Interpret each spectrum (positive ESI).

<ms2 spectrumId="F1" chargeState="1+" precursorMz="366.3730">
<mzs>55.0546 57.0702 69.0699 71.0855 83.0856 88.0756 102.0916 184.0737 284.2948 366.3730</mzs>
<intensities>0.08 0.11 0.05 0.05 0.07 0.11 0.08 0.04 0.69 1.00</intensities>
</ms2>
C24H48NO+; most likely C24H47NO as [M+H]+. No structure assigned. Eluted at 3.7 min.
Structure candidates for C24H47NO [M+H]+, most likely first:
  N-cyclohexyloctadecanamide, CCCCCCCCCCCCCCCCCC(=O)NC1CCCCC1 (54%)
  something else (46%)

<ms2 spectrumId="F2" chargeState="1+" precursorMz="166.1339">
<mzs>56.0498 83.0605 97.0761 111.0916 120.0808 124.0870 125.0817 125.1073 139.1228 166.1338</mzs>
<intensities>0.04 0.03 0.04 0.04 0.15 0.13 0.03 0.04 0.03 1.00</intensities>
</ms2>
The ion is C9H16N3+. Eluted at 0.8 min.

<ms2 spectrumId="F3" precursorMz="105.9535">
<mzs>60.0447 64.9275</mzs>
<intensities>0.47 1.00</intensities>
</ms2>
No confident match or formula. Eluted at 3.0 min.

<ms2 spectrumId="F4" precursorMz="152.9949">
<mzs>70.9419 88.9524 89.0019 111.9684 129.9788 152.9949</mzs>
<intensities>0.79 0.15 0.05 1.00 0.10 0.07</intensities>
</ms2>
Unassigned. Eluted at 1.1 min.

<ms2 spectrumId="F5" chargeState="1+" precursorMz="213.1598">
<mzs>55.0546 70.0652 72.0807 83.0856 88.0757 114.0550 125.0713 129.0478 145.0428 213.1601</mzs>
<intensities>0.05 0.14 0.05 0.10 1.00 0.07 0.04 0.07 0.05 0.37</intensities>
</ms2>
Assigned ions: 88.0757 C4H10NO+, 83.0856 C6H11+, 70.0652 C4H8N+. C11H21N2O2+; most likely C11H20N2O2 as [M+H]+. No structure assigned. Class: Oxazinanes. Eluted at 3.3 min.
Structure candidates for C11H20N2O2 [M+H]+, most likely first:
  N-cyclohexylmorpholine-4-carboxamide, O=C(NC1CCCCC1)N1CCOCC1 (43%)
  something else (57%)

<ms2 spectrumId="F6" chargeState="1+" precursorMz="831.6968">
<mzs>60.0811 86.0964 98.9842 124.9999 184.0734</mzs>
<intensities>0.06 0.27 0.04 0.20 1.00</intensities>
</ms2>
The ion is C47H96N2O7P+. Another ion of the same compound would help confirm this. Eluted at 3.7 min.

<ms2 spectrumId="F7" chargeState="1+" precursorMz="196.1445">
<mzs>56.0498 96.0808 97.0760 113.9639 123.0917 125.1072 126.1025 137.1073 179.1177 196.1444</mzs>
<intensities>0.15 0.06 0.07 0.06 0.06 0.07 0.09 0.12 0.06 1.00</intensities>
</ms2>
Fragment formulas: 137.1073 C8H13N2+, 126.1025 C6H12N3+, 125.1072 C7H13N2+, 97.0760 C5H9N2+, 96.0808 C6H10N+, 56.0498 C3H6N+. C10H18N3O+; most likely C10H17N3O as [M+H]+. No structure assigned. Eluted at 0.5 min.

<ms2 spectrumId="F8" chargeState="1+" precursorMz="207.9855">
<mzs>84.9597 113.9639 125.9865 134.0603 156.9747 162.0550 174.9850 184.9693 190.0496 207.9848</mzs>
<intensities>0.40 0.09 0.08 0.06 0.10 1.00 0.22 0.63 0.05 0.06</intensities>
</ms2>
Unknown. Eluted at 1.4 min.

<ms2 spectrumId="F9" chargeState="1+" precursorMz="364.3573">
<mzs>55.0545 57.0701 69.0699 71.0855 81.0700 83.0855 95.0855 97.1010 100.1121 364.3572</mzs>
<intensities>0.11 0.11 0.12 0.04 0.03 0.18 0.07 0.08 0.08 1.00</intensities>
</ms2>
Fragments: 83.0855 C6H11+, 69.0699 C5H9+, 57.0701 C4H9+. The ion is C24H46NO+. Eluted at 3.5 min.

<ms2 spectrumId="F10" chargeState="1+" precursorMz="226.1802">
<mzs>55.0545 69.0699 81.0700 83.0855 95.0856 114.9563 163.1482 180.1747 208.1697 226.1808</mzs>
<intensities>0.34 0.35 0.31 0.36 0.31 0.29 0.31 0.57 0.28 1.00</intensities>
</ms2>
The ion is C13H24NO2+. Eluted at 2.6 min.

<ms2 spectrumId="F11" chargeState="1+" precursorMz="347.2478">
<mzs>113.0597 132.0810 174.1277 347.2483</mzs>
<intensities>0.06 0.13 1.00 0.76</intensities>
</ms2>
Ion C24H31N2+. It halves on fragmentation, so it may be [2M+H]+ of C12H15N. Eluted at 3.1 min.

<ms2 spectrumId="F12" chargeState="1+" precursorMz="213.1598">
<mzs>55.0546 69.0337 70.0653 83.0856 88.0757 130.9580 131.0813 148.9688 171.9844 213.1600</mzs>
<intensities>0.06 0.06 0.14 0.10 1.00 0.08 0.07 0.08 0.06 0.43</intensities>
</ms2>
C11H21N2O2+; most likely C11H20N2O2 as [M+H]+. No structure assigned. Class: Oxazinanes. Eluted at 2.7 min.
Structure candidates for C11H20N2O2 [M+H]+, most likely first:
  N-cyclohexylmorpholine-4-carboxamide, O=C(NC1CCCCC1)N1CCOCC1 (10%)
  something else (90%)

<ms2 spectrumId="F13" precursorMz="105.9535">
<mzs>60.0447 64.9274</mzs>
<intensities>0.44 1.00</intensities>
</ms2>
Unassigned. Eluted at 3.7 min.

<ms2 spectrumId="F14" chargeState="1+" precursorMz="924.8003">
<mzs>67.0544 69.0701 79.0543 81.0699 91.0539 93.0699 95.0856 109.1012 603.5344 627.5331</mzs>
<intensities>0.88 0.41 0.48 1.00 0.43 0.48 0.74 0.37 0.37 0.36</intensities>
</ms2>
Lipid: TG 56:6 (C59H102O6, [M+NH4]+). Eluted at 0.8 min.

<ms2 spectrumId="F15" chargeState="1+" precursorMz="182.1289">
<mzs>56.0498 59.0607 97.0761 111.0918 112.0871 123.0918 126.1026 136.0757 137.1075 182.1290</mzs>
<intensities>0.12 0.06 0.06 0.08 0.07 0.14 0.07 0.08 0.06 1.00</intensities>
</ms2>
The ion is C9H16N3O+. Eluted at 0.9 min.

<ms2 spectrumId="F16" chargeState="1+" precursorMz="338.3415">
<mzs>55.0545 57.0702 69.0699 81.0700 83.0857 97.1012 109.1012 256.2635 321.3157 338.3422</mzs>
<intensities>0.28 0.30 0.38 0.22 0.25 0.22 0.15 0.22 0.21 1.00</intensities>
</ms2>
The ion is C22H44NO+. Eluted at 4.3 min.

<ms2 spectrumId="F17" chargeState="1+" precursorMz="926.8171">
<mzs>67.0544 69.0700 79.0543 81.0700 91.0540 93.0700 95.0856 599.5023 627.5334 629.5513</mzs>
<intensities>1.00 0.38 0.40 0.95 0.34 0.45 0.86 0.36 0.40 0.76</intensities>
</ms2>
Lipid: TG 56:5 (C59H104O6, [M+NH4]+). Only the total of carbons and double bonds is known. Eluted at 0.8 min.

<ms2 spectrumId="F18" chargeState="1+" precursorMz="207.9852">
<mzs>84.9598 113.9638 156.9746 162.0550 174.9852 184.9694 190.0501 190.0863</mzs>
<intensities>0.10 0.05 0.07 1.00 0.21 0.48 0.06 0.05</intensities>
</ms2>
Unknown. Eluted at 1.8 min.

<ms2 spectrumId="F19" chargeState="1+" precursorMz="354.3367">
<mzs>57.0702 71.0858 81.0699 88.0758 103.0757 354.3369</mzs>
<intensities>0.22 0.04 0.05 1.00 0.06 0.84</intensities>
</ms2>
C22H44NO2+; most likely C22H43NO2 as [M+H]+. No structure assigned. Eluted at 3.5 min.
Structure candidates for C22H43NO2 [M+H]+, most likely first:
  1-morpholin-4-yloctadecan-1-one, CCCCCCCCCCCCCCCCCC(=O)N1CCOCC1 (11%)
  something else (89%)

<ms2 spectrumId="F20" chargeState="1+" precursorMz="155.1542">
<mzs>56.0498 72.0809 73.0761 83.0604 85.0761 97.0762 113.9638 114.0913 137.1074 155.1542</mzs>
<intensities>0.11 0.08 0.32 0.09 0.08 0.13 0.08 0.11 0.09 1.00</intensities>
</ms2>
The ion is C9H19N2+. Eluted at 0.8 min.
Structure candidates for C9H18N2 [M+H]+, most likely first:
  5-butyl-2-ethyl-4,5-dihydro-1H-imidazole, CCCCC1CN=C(CC)N1 (4%)
  2,5-dipropyl-4,5-dihydro-1H-imidazole, CCCC1=NCC(CCC)N1 (4%)
  2,5-dimethyl-1-prop-2-enylpiperazine, C=CCN1CC(C)NCC1C (4%)
  something else (88%)

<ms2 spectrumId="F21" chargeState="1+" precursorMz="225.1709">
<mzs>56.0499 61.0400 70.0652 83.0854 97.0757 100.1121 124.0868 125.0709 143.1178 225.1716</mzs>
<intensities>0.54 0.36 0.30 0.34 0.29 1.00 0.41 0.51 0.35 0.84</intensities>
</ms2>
C11H21N4O+ fits the precursor and fragments; [M+H]+ of C11H20N4O. Structure not assigned. Eluted at 0.9 min.

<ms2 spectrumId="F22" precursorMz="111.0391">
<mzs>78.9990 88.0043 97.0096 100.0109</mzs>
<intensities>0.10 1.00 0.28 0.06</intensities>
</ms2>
No annotation. Eluted at 3.0 min.

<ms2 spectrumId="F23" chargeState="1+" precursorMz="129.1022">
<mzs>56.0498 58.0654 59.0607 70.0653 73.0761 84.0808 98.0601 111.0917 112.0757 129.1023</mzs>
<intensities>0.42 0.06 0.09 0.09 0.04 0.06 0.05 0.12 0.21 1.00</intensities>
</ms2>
Peaks explained: 112.0757 C6H10NO+, 56.0498 C3H6N+. C6H13N2O+; most likely C6H12N2O as [M+H]+. No structure assigned. Eluted at 0.6 min.

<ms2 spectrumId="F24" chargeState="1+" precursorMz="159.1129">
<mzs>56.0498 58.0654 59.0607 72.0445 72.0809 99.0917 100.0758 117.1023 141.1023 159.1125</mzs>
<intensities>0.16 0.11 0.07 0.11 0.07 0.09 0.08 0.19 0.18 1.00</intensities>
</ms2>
Fragments: 141.1023 C7H13N2O+, 117.1023 C5H13N2O+. C7H15N2O2+; most likely C7H14N2O2 as [M+H]+. No structure assigned. Eluted at 0.8 min.
Structure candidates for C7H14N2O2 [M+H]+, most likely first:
  CC(=O)C(=O)NCCCCN (in silico) (20%)
  something else (80%)

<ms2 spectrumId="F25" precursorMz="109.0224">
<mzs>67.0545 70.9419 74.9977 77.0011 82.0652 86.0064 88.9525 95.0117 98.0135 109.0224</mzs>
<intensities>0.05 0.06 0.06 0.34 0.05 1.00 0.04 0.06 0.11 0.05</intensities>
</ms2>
Unassigned. Eluted at 1.1 min.

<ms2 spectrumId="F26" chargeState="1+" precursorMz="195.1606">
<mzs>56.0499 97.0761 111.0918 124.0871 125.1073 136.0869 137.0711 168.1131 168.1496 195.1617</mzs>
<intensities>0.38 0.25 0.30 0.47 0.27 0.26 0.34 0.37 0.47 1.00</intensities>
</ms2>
Fragment formulas: 168.1496 C9H18N3+, 124.0871 C6H10N3+. Tentative composition C10H19N4+. Eluted at 0.9 min.

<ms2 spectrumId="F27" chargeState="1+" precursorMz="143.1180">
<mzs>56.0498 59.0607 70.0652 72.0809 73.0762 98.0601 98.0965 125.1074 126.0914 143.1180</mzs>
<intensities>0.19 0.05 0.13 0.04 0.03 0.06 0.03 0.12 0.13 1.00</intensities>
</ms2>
Peaks explained: 126.0914 C7H12NO+, 70.0652 C4H8N+, 56.0498 C3H6N+. C7H15N2O+; most likely C7H14N2O as [M+H]+. No structure assigned. Eluted at 0.6 min.

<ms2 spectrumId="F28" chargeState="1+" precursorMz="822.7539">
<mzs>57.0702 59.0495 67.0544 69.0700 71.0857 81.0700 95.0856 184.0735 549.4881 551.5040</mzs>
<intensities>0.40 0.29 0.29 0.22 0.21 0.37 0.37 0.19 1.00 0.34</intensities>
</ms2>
[M+NH4]+ of TG 48:1, C51H96O6 (rule-based lipid annotation). Eluted at 0.7 min.

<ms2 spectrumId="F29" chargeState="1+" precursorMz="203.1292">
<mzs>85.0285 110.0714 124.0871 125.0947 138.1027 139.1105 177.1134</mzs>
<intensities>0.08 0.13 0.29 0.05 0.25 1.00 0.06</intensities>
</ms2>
Fragment formulas: 138.1027 C7H12N3+, 124.0871 C6H10N3+, 110.0714 C5H8N3+. Tentative composition C11H15N4+. Eluted at 0.6 min.

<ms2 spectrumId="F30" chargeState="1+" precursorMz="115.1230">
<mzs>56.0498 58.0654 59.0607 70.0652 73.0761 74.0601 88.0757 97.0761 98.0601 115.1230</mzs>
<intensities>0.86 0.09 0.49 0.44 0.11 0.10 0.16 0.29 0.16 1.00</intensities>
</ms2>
C6H15N2+; most likely C6H14N2 as [M+H]+. No structure assigned. Eluted at 0.6 min.

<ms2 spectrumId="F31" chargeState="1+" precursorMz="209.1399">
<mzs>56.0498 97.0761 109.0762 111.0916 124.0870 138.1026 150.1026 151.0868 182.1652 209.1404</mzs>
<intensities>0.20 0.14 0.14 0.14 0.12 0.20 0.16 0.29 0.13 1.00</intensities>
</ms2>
Tentative composition C10H17N4O+. Another ion of the same compound would help confirm this. Eluted at 0.9 min.

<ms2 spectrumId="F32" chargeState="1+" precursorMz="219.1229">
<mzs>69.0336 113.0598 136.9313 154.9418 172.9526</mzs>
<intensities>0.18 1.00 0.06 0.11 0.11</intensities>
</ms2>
C10H19O5+; most likely C10H18O5 as [M+H]+. No structure assigned. Eluted at 1.2 min.

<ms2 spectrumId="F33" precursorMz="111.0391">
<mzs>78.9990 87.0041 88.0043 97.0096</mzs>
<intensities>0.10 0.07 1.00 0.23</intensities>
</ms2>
Unknown. Eluted at 1.2 min.

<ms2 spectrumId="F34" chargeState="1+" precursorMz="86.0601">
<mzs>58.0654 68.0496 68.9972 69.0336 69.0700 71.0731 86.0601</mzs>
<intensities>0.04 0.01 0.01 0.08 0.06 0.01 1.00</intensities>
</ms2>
C4H8NO+; most likely C4H7NO as [M+H]+. No structure assigned. Eluted at 1.6 min.
Structure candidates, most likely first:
  2-Pyrrolidinone, OC1=NCCC1 as [M+H]+ (6%)
  gamma-Aminobutyric acid, NCCCC(=O)O as [M+H-H2O]+ (4%)
  something else (90%)

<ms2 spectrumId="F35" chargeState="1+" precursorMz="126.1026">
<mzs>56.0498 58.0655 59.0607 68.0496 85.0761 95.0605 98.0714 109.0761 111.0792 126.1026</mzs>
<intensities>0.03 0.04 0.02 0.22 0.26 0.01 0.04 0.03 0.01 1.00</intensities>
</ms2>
Fragment formulas: 85.0761 C4H9N2+, 68.0496 C4H6N+. The ion is C6H12N3+. Eluted at 0.8 min.

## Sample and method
Mass spectrometer: Q Exactive
Method: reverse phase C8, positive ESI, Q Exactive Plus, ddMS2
Run type: blank
Dataset: Mice GIMap Large-Intestine Positive
